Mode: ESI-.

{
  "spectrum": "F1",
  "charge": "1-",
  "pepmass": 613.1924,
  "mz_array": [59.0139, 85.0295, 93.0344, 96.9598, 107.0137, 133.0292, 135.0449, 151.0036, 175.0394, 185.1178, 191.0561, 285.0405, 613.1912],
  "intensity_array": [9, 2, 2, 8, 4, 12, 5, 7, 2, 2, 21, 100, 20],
  "label": ["C2H3O2-", "", "", "", "", "C8H5O2-", "C8H7O2-", "", "", "", "C7H11O6-", "C15H9O6-", "C31H33O13- precursor"]
}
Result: C31H33O13-; most likely C31H34O13 as [M-H]-. No structure assigned. Class: Flavonoids. Estimated probability 0.97. Collision energy 27.5.

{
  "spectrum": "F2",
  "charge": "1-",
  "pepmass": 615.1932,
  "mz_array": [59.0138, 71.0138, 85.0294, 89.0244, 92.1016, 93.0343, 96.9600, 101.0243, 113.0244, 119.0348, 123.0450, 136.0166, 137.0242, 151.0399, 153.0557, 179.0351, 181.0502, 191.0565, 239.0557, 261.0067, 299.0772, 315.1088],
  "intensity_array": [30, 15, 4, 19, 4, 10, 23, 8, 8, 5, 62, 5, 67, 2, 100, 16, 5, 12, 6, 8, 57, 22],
  "label": ["C2H3O2-", "C3H3O2-", "C4H5O2-", "C3H5O3-", "", "C6H5O-", "", "C4H5O3-", "C5H5O3-", "C4H7O4-", "C7H7O2-", "", "C7H5O3-", "", "C8H9O3-", "C9H7O4-", "C9H9O4-", "C7H11O6-", "C11H11O6-", "", "C13H15O8-", "C14H19O8-"]
}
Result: Composition C27H35O16-; not identified further. Estimated probability 0.99. Collision energy 27.5.

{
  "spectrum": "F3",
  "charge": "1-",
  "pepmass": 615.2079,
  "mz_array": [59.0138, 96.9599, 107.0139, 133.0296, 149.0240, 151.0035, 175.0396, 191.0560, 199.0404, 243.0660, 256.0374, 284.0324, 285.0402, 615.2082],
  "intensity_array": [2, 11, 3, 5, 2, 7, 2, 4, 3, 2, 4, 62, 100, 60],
  "label": ["", "", "", "C8H5O2-", "", "", "", "", "", "", "", "C15H8O6-•", "C15H9O6-", "C31H35O13- precursor"]
}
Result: C31H35O13-; most likely C31H36O13 as [M-H]-. No structure assigned. Class: Flavonoids. Estimated probability 0.99. Collision energy 27.5.

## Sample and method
Study organism: Nerium oleander
Mass spectrometer: Q Exactive
Study: Reference metabolome of Nerium oleander, several tissues, redundant spectra removed
